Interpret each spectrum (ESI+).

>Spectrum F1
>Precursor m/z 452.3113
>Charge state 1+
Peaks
83.0602[402] "C4H7N2+"
95.0604[1323] "C5H7N2+"
110.0712[9805] "C5H8N3+"
112.0870[557] "C5H10N3+"
140.0706[398] "C7H10NO2+"
156.0770[3135] "C6H10N3O2+"
406.3047[1860] "C23H40N3O3+"
452.3116[10000] "C24H42N3O5+ precursor"
//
C24H42N3O5+; most likely C24H41N3O5 as [M+H]+. No structure assigned. Estimated probability 0.92. tR 4.0 min.
Structure candidates for C24H41N3O5 [M+H]+, most likely first: O=C(O)CCCCCCCCCCCCCCCCC(=O)NC(Cc1cnc[nH]1)C(=O)O (in silico) (0.09) | O=C(CCCCCCCC1OC1CCCCCCCCO)NC(Cc1cnc[nH]1)C(=O)O (in silico) (0.05) | something else (0.86)

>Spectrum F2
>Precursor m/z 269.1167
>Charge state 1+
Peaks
77.0023[439]
77.0414[403]
79.0545[577] "C6H7+"
107.0489[898] "C7H7O+"
121.0647[631] "C8H9O+"
175.0752[10000] "C11H11O2+"
209.0991[458]
214.1201[506]
251.1067[4001] "C17H15O2+"
251.1787[685]
269.1167[7725] "C17H17O3+ precursor"
//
Composition C17H17O3+; not identified further. Estimated probability 1.00. tR 4.1 min.

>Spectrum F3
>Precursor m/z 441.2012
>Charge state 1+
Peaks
117.8821[404]
145.0281[2976] "C9H5O2+"
177.0546[10000] "C10H9O3+ feruloyl acylium"
265.1547[2095] "C14H21N2O3+"
//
Best structure, with high confidence: Diferuloyl putrescine, COc1cc(C=CC(=O)NCCCCNC(=O)C=Cc2ccc(O)c(OC)c2)ccc1O (C24H28N2O6, [M+H]+). Estimated probability 0.93. tR 3.8 min.
Structure candidates for C24H28N2O6 [M+H]+, most likely first: Diferuloyl putrescine, COc1cc(C=CC(=O)NCCCCNC(=O)C=Cc2ccc(O)c(OC)c2)ccc1O (0.93) | something else (0.07)

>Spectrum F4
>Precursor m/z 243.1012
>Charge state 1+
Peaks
105.0698[1333] "C8H9+"
107.0490[5566] "C7H7O+ hydroxybenzyl"
123.0438[8242] "C7H7O2+"
133.0646[10000] "C9H9O+"
134.0681[557]
149.0592[565] "C9H9O2+"
243.1013[695] "C15H15O3+ precursor"
//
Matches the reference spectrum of Equol. Formula C15H14O3, ion [M+H]+, structure Oc1ccc(C2COc3cc(O)ccc3C2)cc1. tR 4.2 min.

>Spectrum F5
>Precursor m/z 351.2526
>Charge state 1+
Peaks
67.0546[750] "C5H7+"
81.0699[3826] "C6H9+"
91.0541[724] "C7H7+"
93.0699[2756] "C7H9+"
95.0854[3271] "C7H11+"
105.0700[2114] "C8H9+"
107.0854[4644] "C8H11+"
109.1011[2581] "C8H13+"
119.0856[2642] "C9H11+"
121.1008[3369] "C9H13+"
131.0856[1627] "C10H11+"
133.1006[3774] "C10H13+"
135.1165[3140] "C10H15+"
145.1009[3069] "C11H13+"
147.1165[5884] "C11H15+"
149.0960[795] "C10H13O+"
149.1324[2351] "C11H17+"
151.1115[1478] "C10H15O+"
157.1011[1898] "C12H13+"
159.1167[3398] "C12H15+"
161.1325[2041] "C12H17+"
171.1173[1726] "C13H15+"
173.1325[2260] "C13H17+"
175.1118[1509] "C12H15O+"
177.1273[842] "C12H17O+"
183.1175[722] "C14H15+"
185.1327[1729] "C14H17+"
189.1278[790] "C13H17O+"
197.1319[1827]
223.1484[755]
253.1947[2069] "C19H25+"
255.2090[859]
279.2103[4128] "C21H27+"
297.2206[10000] "C21H29O+"
315.2312[9409] "C21H31O2+"
333.2426[5459] "C21H33O3+"
//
C21H35O4+; most likely C21H34O4 as [M+H]+. No structure assigned. Estimated probability 0.95. tR 4.0 min.
Structure candidates for C21H34O4 [M+H]+, most likely first: 3alpha,20alpha,21-Trihydroxy-5beta-pregnane-11-one, CC12CC(=O)C3C(CCC4CC(O)CCC43C)C1CCC2C(O)CO (0.30) | Pregnanetriolone, CC(O)C1(O)CCC2C3CCC4CC(O)CCC4(C)C3C(=O)CC21C (0.07) | something else (0.63)

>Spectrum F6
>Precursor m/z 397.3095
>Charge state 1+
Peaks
73.9107[564]
79.0476[560]
81.0703[898] "C6H9+"
97.9241[735]
109.1012[2986] "C8H13+"
121.1014[920] "C9H13+"
144.9229[627]
145.1010[1131] "C11H13+"
159.1167[1094] "C12H15+"
213.1606[729]
305.2552[635]
379.2993[4397] "C27H39O+"
397.3093[10000] "C27H41O2+ precursor"
//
Composition C27H41O2+; not identified further. Estimated probability 0.99. tR 4.0 min.

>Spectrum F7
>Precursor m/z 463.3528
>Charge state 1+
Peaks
62.9030[3892]
112.0757[5600] "C6H10NO+"
126.0219[7022]
446.3264[10000] "C27H44NO4+"
//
Composition C27H47N2O4+; not identified further. Class: Steroids and steroid derivatives. Estimated probability 0.91. tR 3.8 min.

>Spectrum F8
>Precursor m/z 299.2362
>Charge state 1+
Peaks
60.0334[430]
81.0700[561] "C6H9+"
91.0540[596] "C7H7+"
93.0702[537] "C7H9+"
95.0855[2472] "C7H11+"
105.0706[650] "C8H9+"
107.0492[953] "C7H7O+"
107.0855[819] "C8H11+"
109.1013[556] "C8H13+"
109.1221[504]
116.1226[453]
121.1013[1234] "C9H13+"
123.1175[551] "C9H15+"
125.0473[501]
133.1007[746] "C10H13+"
135.1171[2035] "C10H15+"
157.1015[930] "C12H13+"
159.1168[2076] "C12H15+"
161.1330[1049] "C12H17+"
171.1158[705] "C13H15+"
173.1318[781] "C13H17+"
175.1117[720] "C12H15O+"
180.0635[589]
185.1324[2034] "C14H17+"
189.1275[853] "C13H17O+"
199.1475[614] "C15H19+"
201.1640[853] "C15H21+"
203.1423[804] "C14H19O+"
211.1470[561] "C16H19+"
259.0589[554]
266.8777[520]
281.2253[7749] "C21H29+"
294.7477[554]
299.2364[10000] "C21H31O+ precursor"
//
Composition C21H31O+; not identified further. Estimated probability 1.00. tR 4.2 min.

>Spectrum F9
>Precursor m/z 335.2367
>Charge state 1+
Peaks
79.0544[323] "C6H7+"
81.0699[288] "C6H9+"
93.9362[269]
95.0857[424] "C7H11+"
139.9473[270]
143.0333[286]
157.1016[538] "C12H13+"
183.1169[295] "C14H15+"
185.1303[296]
197.1319[353] "C15H17+"
199.1492[301]
209.1326[509] "C16H17+"
211.1467[297]
213.1638[623] "C16H21+"
223.1483[577] "C17H19+"
227.1428[436] "C16H19O+"
261.1633[326] "C20H21+"
307.2407[327] "C23H31+"
317.2263[2084] "C24H29+"
335.2366[10000] "C24H31O+ precursor"
//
Best ion formula, uncertain: C24H31O+. Estimated probability 0.84. tR 3.9 min.

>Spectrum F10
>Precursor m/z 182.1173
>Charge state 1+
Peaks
118.9673[1041]
122.0963[10000] "C8H12N+"
164.1071[685] "C10H14NO+"
182.1173[4275] "C10H16NO2+ precursor"
//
C10H16NO2+; most likely C10H15NO2 as [M+H]+. No structure assigned. Estimated probability 0.98. tR 4.1 min.

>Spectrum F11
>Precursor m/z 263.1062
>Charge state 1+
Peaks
57.9862[320]
108.1340[361]
119.0486[616] "C8H7O+"
135.0434[781] "C8H7O2+"
217.1009[521] "C17H13+"
235.1109[836] "C17H15O+"
244.1403[463]
245.0957[5215] "C18H13O+"
248.0833[1506] "C17H12O2+•"
263.1064[10000] "C18H15O2+ precursor"
//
Composition C18H15O2+; not identified further. Estimated probability 0.99. tR 4.3 min.

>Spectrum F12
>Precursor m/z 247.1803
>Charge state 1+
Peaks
83.0856[1091] "C6H11+"
121.0884[437]
122.0963[10000] "C8H12N+"
126.0912[1632] "C7H12NO+"
247.1803[4736] "C15H23N2O+ precursor"
//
Composition C15H23N2O+; not identified further. Estimated probability 0.98. tR 4.1 min.

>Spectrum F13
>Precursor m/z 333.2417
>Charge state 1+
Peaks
54.9609[274]
67.0546[740] "C5H7+"
76.8947[279]
81.0699[722] "C6H9+"
93.0699[745] "C7H9+"
105.0698[701] "C8H9+"
107.0854[1247] "C8H11+"
109.1011[345] "C8H13+"
119.0856[626] "C9H11+"
121.1012[1279] "C9H13+"
123.1167[516] "C9H15+"
133.0635[357]
133.1010[1354] "C10H13+"
135.1168[690] "C10H15+"
145.1009[764] "C11H13+"
147.1167[1920] "C11H15+"
149.0964[334] "C10H13O+"
149.1326[1681] "C11H17+"
156.9549[343]
157.1007[639] "C12H13+"
159.1169[1366] "C12H15+"
171.1163[341] "C13H15+"
173.1318[403] "C13H17+"
175.1118[471] "C12H15O+"
175.1483[365] "C13H19+"
177.1271[431] "C12H17O+"
185.1330[686] "C14H17+"
197.1313[365]
253.1949[432] "C19H25+"
255.2121[374]
269.1880[376]
279.2107[623] "C21H27+"
297.2207[2302] "C21H29O+"
315.2305[5234] "C21H31O2+"
316.2339[434]
333.2420[10000] "C21H33O3+ precursor"
//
Composition C21H33O3+; not identified further. Class: Steroids and steroid derivatives. Estimated probability 1.00. tR 4.0 min.

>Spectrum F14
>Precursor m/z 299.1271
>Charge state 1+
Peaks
107.0491[6567] "C7H7O+"
121.0647[550] "C8H9O+"
133.0647[10000] "C9H9O+"
134.0679[480]
145.0646[578] "C10H9O+"
149.0597[774] "C9H9O2+"
159.0800[461] "C11H11O+"
235.1118[541] "C17H15O+"
245.0964[696] "C18H13O+"
263.1062[1923] "C18H15O2+"
281.1167[1169] "C18H17O3+"
299.1271[707] "C18H19O4+ precursor"
//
[M+H]+, C18H18O4, O=C1OCC(Cc2cccc(O)c2)C1Cc1cccc(O)c1, Enterolactone [level 2]. tR 4.3 min.

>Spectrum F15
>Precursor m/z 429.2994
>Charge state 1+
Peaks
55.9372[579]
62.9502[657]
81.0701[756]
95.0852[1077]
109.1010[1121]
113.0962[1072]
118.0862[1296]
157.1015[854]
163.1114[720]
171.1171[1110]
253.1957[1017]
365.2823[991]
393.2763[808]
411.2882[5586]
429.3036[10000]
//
No confident match or formula. tR 4.1 min.

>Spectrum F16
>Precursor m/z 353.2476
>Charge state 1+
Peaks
81.0700[526] "C6H9+"
95.0854[532] "C7H11+"
100.0371[329]
105.0697[590] "C8H9+"
145.1012[650] "C11H13+"
147.1171[522] "C11H15+"
153.1892[392]
157.1013[2258] "C12H13+"
159.1171[853] "C12H15+"
161.1332[428] "C12H17+"
189.2157[364]
194.9159[418]
197.1323[559] "C15H17+"
211.1482[2366] "C16H19+"
223.1490[801] "C17H19+"
252.1876[422] "C19H24+•"
335.2362[1837] "C24H31O+"
353.2481[10000] "C24H33O2+ precursor"
//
Best ion formula, uncertain: C24H33O2+. Estimated probability 0.87. tR 4.2 min.

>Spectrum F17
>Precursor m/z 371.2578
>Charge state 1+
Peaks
55.0546[376] "C4H7+"
81.0700[714] "C6H9+"
93.0697[567] "C7H9+"
95.0855[794] "C7H11+"
101.0598[1346] "C5H9O2+"
105.0699[667] "C8H9+"
107.0855[1534] "C8H11+"
109.1012[437] "C8H13+"
119.0855[451] "C9H11+"
121.1012[546] "C9H13+"
133.1013[705] "C10H13+"
143.0844[486]
145.1014[686] "C11H13+"
147.1165[677] "C11H15+"
157.1011[807] "C12H13+"
159.1172[1443] "C12H15+"
171.1171[419] "C13H15+"
173.1323[619] "C13H17+"
173.1951[349]
177.1280[348] "C12H17O+"
185.1340[473]
197.1325[1387] "C15H17+"
199.1484[707] "C15H19+"
201.8731[364]
213.1649[342]
225.1638[496] "C17H21+"
227.1427[760] "C16H19O+"
241.1555[376]
270.1960[482]
271.2041[368]
317.2257[381] "C24H29+"
318.3293[344]
335.2388[1681]
353.2480[6665] "C24H33O2+"
354.2505[566]
371.2580[10000] "C24H35O3+ precursor"
//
Level 3: related to the [M+H-2H2O]+ ion of Muricholic acid, CC(CCC(=O)O)C1CCC2C3C(O)C(O)C4CC(O)CCC4(C)C3CCC12C, with -H2 (-2.0157 Da). That gives C24H35O3+. The formula is firmer than the structure. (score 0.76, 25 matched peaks). tR 4.2 min.

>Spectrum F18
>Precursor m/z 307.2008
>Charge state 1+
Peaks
83.0855[542] "C6H11+"
122.0962[3979] "C8H12N+"
126.0911[725] "C7H12NO+"
164.1068[1113] "C10H14NO+"
182.1173[10000] "C10H16NO2+"
183.1205[552]
247.1800[1687] "C15H23N2O+"
307.2007[669] "C17H27N2O3+ precursor"
//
Best ion formula, uncertain: C17H27N2O3+. Estimated probability 0.51. tR 4.1 min.

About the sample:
Sample origin: Rattus norvegicus
Acquired on: Q Exactive
Preparation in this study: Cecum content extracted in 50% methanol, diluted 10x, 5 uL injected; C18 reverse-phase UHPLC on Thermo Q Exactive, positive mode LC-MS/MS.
Setting: site MI
Method: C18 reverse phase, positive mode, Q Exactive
Material: cecum
Extract: 50% MeOH
Project: CMI - SEED - Cecum Metabolomics
